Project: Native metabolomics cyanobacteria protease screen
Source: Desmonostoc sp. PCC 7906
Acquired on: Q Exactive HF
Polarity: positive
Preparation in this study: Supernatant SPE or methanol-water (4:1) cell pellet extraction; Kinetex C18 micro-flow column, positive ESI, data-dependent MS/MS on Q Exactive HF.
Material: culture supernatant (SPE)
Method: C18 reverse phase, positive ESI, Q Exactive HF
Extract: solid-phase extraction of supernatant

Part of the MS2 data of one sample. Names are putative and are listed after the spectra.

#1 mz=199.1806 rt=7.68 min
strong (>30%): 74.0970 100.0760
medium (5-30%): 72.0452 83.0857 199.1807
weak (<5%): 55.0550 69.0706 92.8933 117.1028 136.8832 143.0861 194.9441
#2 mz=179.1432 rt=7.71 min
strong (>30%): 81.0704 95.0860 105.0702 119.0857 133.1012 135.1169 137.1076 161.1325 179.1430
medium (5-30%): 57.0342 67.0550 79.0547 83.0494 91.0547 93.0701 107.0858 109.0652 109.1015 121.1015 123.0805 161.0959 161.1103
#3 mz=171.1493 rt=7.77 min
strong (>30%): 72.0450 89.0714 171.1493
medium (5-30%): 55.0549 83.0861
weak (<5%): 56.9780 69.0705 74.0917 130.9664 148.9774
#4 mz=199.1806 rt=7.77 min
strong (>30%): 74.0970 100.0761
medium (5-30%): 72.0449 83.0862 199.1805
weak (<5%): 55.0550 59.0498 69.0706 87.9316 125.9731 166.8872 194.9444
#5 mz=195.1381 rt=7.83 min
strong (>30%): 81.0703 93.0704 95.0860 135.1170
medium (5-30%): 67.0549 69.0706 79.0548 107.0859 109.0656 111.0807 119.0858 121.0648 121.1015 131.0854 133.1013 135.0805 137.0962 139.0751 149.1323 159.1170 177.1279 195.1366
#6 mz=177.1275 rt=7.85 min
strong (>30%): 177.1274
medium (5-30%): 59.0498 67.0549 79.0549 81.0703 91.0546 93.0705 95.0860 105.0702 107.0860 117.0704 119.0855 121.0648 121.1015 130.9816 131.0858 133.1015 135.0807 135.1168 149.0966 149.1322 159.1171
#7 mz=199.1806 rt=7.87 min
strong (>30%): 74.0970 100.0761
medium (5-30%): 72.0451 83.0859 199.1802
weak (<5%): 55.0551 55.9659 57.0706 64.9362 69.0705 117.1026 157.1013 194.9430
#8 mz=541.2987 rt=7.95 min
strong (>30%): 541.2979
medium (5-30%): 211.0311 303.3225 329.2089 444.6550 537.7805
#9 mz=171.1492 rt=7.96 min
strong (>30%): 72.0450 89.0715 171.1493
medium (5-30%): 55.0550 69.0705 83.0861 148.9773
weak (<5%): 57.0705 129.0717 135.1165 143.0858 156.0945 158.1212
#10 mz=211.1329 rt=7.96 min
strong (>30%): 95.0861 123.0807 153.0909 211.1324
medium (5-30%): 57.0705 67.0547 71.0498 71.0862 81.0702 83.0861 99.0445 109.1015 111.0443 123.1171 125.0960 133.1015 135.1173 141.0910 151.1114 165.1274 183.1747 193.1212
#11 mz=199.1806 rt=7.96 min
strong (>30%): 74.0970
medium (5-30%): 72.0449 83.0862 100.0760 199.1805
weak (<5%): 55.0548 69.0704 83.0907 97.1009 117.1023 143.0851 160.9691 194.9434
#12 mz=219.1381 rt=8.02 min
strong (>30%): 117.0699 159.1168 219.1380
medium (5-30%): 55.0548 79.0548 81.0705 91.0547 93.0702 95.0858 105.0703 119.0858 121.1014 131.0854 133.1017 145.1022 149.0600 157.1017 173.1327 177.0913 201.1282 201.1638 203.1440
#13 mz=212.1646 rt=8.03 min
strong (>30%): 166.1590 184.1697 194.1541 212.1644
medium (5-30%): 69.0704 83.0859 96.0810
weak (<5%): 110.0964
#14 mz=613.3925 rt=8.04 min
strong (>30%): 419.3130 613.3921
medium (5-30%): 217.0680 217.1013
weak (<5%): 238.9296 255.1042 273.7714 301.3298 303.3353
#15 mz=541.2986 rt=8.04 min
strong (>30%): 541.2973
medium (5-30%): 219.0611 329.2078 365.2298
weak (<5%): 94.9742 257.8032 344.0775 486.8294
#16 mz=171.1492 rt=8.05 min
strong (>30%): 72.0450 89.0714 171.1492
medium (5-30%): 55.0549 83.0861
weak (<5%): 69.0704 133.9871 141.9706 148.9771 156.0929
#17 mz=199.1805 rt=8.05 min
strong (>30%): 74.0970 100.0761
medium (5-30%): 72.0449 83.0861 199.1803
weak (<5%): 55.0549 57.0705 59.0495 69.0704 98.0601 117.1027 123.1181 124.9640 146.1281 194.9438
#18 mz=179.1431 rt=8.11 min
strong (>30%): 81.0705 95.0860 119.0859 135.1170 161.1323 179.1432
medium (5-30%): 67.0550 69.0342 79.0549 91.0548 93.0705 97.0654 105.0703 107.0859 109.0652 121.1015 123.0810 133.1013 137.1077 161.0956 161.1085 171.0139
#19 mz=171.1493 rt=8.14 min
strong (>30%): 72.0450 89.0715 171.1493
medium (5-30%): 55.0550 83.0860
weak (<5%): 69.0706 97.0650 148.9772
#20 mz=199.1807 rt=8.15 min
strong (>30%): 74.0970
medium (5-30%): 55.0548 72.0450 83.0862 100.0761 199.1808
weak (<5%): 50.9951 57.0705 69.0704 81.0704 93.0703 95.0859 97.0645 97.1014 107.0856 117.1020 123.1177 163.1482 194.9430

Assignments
1 (199.1806): Likely formula C11H22N2O ([M+H]+, ion C11H23N2O+). Class: Organic carbonic acids and derivatives.
Ranked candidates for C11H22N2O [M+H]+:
  3-cyclohexyl-1,1-diethylurea, CCN(CC)C(=O)NC1CCCCC1, p=20%
  not listed, p=80%
2 (179.1432): Ion formula C12H19O+; adduct and structure open.
3 (171.1493): Likely formula C9H18N2O ([M+H]+, ion C9H19N2O+). Estimated probability 0.91.
Ranked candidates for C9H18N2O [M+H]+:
  3-Cyclohexyl-1,1-dimethylurea, CN(C)C(=O)NC1CCCCC1, p=28%
  not listed, p=72%
4 (199.1806): Likely formula C11H22N2O ([M+H]+, ion C11H23N2O+). Estimated probability 0.96.
Ranked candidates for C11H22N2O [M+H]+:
  3-cyclohexyl-1,1-diethylurea, CCN(CC)C(=O)NC1CCCCC1, p=20%
  not listed, p=80%
5 (195.1381): Ion formula C12H19O2+; adduct and structure open. Estimated probability 1.00.
6 (177.1275): Ion formula C12H17O+; adduct and structure open. Estimated probability 1.00.
7 (199.1806): Likely formula C11H22N2O ([M+H]+, ion C11H23N2O+). Class: Organic carbonic acids and derivatives.
Ranked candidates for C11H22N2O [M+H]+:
  3-cyclohexyl-1,1-diethylurea, CCN(CC)C(=O)NC1CCCCC1, p=20%
  not listed, p=80%
8 (541.2987): No confident match or formula.
9 (171.1492): Likely formula C9H18N2O ([M+H]+, ion C9H19N2O+). Estimated probability 0.90.
Ranked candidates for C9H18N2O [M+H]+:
  3-Cyclohexyl-1,1-dimethylurea, CN(C)C(=O)NC1CCCCC1, p=28%
  not listed, p=72%
10 (211.1329): Ion formula C12H19O3+; adduct and structure open.
11 (199.1806): Likely formula C11H22N2O ([M+H]+, ion C11H23N2O+). Class: Organic carbonic acids and derivatives. Estimated probability 0.96.
Ranked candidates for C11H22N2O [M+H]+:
  3-cyclohexyl-1,1-diethylurea, CCN(CC)C(=O)NC1CCCCC1, p=20%
  not listed, p=80%
12 (219.1381): Ion formula C14H19O2+; adduct and structure open.
13 (212.1646): Ion formula C12H22NO2+; adduct and structure open.
14 (613.3925): Not annotated.
15 (541.2986): Unassigned.
16 (171.1492): Fragments: 89.0714 C3H9N2O+, 83.0861 C6H11+, 72.0450 C3H6NO+, 55.0549 C4H7+. Likely formula C9H18N2O ([M+H]+, ion C9H19N2O+). Estimated probability 0.91.
Ranked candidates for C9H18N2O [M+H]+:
  3-Cyclohexyl-1,1-dimethylurea, CN(C)C(=O)NC1CCCCC1, p=28%
  not listed, p=72%
17 (199.1805): Likely formula C11H22N2O ([M+H]+, ion C11H23N2O+). Class: Organic carbonic acids and derivatives.
Ranked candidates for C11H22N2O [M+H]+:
  3-cyclohexyl-1,1-diethylurea, CCN(CC)C(=O)NC1CCCCC1, p=20%
  not listed, p=80%
18 (179.1431): Ion formula C12H19O+; adduct and structure open.
19 (171.1493): Likely formula C9H18N2O ([M+H]+, ion C9H19N2O+).
Ranked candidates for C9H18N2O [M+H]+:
  3-Cyclohexyl-1,1-dimethylurea, CN(C)C(=O)NC1CCCCC1, p=28%
  not listed, p=72%
20 (199.1807): Likely formula C11H22N2O ([M+H]+, ion C11H23N2O+). Class: Organic carbonic acids and derivatives.
Ranked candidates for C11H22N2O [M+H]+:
  3-cyclohexyl-1,1-diethylurea, CCN(CC)C(=O)NC1CCCCC1, p=20%
  not listed, p=80%
